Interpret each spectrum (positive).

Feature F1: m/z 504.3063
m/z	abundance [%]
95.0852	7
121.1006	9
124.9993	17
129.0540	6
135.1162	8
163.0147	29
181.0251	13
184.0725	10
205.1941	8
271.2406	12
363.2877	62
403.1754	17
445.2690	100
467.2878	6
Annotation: Ion formula C25H47NO7P+; adduct and structure open. It comes off at 18.0 min.
Peak assignments: 95.0852: C7H11+; 121.1006: C9H13+; 124.9993: C2H6O4P+; 129.0540: C6H9O3+; 135.1162: C10H15+; 163.0147: C5H8O4P+; 181.0251: C5H10O5P+; 184.0725: C5H15NO4P+; 205.1941: C15H25+; 271.2406: C20H31+; 363.2877: C23H39O3+; 445.2690: C23H42O6P+ (loss of C2H5NO)

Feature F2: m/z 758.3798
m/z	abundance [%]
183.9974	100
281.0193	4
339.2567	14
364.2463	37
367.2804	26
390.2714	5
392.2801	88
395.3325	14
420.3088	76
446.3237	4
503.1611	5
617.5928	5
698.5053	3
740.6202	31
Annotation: Best formula C41H49F2N7O5 as [M+H]+; not identified further. It comes off at 57.7 min.
Peak assignments: 503.1611: C26H21F2N6O3+

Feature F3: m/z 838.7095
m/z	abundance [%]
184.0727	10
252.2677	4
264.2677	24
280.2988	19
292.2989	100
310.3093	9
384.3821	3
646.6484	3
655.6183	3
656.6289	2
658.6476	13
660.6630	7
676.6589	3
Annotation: Ion formula C50H96NO8+; adduct and structure open. Class: Sphingolipids. It comes off at 59.9 min.
Peak assignments: 184.0727: C9H12O4+•; 252.2677: C17H34N+; 264.2677: C18H34N+; 280.2988: C19H38N+; 292.2989: C20H38N+; 310.3093: C20H40NO+; 658.6476: C44H84NO2+; 660.6630: C44H86NO2+

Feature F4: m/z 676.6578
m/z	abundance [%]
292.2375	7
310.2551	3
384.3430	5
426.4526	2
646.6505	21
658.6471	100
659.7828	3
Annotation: Lipid Cer 44:2;O2 (C44H85NO3, [M+H]+); chains and positions are not fixed. It comes off at 60.2 min.
Peak assignments: 658.6471: C44H84NO2+ (loss of H2O)

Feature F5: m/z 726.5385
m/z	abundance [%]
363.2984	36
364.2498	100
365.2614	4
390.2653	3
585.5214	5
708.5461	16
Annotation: Ion formula C41H77NO7P+; adduct and structure open. It comes off at 45.6 min.
Peak assignments: 585.5214: C39H69O3+

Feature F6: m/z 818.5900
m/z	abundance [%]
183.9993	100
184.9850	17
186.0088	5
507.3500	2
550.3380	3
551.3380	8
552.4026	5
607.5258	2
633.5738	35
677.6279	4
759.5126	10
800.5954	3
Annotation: Fragments are those of a phosphatidylserine. Mass fits PS 38:1, C44H84NO10P, as [M+H]+. It comes off at 40.1 min.
Peak assignments: 183.9993: C3H7NO6P+; 759.5126: C41H76O10P+ (loss of C3H9N)

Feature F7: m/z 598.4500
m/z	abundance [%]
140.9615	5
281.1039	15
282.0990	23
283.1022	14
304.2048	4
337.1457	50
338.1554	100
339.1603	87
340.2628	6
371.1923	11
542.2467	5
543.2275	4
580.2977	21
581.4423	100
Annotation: Not annotated. It comes off at 21.0 min.

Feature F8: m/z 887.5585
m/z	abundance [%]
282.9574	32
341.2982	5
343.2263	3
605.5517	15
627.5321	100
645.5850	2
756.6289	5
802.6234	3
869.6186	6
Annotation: Lipid PI 38:4 (C47H83O13P, [M+H]+); chains and positions are not fixed. It comes off at 34.7 min.
Peak assignments: 627.5321: C41H71O4+

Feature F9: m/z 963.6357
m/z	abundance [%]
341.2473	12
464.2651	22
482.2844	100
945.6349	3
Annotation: Ion formula C46H97N2O14P2+; adduct and structure open. It comes off at 22.0 min.
Peak assignments: 464.2651: C22H44NO5P2+; 482.2844: C22H45NO8P+

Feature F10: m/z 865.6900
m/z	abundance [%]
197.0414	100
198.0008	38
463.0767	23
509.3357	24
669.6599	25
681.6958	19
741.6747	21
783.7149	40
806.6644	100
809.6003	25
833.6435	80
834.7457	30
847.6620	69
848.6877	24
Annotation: Unassigned. It comes off at 64.8 min.

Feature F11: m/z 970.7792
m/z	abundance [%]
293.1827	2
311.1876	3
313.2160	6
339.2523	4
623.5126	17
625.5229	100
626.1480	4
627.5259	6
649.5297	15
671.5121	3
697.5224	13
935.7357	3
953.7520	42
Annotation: Ion formula C63H104NO6+; adduct and structure open. It comes off at 65.2 min.
Peak assignments: 313.2160: C21H29O2+; 339.2523: C20H35O4+; 623.5126: C45H67O+; 649.5297: C47H69O+; 697.5224: C43H71NO6+•; 953.7520: C63H101O6+ (loss of NH3)

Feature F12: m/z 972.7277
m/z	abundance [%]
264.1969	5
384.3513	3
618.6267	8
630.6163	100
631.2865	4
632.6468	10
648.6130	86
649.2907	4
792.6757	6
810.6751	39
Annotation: Lipid Hex2Cer 42:2;O2 (C54H101NO13, [M+H]+); chains and positions are not fixed. It comes off at 55.6 min.
Peak assignments: 630.6163: C42H80NO2+; 810.6751: C48H92NO8+

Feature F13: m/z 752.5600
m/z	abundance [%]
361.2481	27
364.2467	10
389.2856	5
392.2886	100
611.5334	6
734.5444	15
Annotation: Ion formula C43H79NO7P+; adduct and structure open. Class: Glycerophospholipids. It comes off at 51.5 min.
Peak assignments: 361.2481: C19H38O4P+; 364.2467: C21H34NO4+; 392.2886: C20H43NO4P+; 734.5444: C43H77NO6P+ (loss of H2O)

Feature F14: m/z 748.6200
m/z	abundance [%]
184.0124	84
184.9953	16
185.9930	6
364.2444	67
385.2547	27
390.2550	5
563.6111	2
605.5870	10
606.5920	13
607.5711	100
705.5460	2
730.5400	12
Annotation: Not annotated. It comes off at 52.2 min.

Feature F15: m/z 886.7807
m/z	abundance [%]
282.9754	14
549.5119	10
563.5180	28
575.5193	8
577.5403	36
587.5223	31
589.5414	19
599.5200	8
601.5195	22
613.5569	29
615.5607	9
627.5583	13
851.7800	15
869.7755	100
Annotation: Ion formula C56H104NO6+; adduct and structure open. It comes off at 67.5 min.
Peak assignments: 575.5193: C34H71O6+; 587.5223: C35H71O6+; 589.5414: C38H71NO3+•; 599.5200: C36H71O6+; 627.5583: C41H73NO3+•; 869.7755: C56H103NO5+•

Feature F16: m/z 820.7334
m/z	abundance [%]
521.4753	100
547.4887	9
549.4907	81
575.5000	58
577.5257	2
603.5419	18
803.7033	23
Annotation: Ion formula C51H98NO6+; adduct and structure open. It comes off at 65.9 min.
Peak assignments: 547.4887: C32H67O6+; 575.5000: C37H67O4+

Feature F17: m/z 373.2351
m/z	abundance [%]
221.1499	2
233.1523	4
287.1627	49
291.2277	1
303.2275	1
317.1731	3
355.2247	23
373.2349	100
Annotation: Ion formula C23H33O4+; adduct and structure open. It comes off at 21.9 min.
Peak assignments: 233.1523: C15H21O2+; 287.1627: C18H23O3+ (loss of C5H10O); 317.1731: C19H25O4+ (loss of C4H8); 355.2247: C23H31O3+ (loss of H2O); 373.2349: precursor

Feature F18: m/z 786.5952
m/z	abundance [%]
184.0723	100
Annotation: Ion formula C44H85NO8P+; adduct and structure open. It comes off at 14.4 min.
Peak assignments: 184.0723: C5H15NO4P+

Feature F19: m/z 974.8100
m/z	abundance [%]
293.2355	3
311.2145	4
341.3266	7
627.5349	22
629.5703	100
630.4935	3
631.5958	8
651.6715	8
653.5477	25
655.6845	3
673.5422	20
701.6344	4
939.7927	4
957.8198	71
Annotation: Ion formula C63H108NO6+; adduct and structure open. It comes off at 67.7 min.
Peak assignments: 627.5349: C44H69NO+•; 629.5703: C38H77O6+; 653.5477: C43H73O4+; 673.5422: C45H71NO3+•

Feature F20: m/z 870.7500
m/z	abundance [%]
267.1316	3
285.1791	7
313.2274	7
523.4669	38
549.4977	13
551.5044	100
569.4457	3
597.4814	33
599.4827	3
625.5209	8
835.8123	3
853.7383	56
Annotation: Ion formula C55H100NO6+; adduct and structure open. It comes off at 66.5 min.
Peak assignments: 523.4669: C33H63O4+; 549.4977: C39H65O+; 551.5044: C38H65NO+•

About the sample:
Organism: Homo sapiens
Mass spectrometer: LTQ Orbitrap Velos
Preparation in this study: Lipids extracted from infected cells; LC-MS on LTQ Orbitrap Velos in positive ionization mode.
Treatment: icSARS-CoV delta ORF6 mutant infection
Time: 0 h post-infection
Strain: 2B4
Material: cells
Dose: MOI 5
Method: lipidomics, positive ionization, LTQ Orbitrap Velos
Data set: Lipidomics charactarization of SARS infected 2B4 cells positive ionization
Tags: proteomics
MassIVE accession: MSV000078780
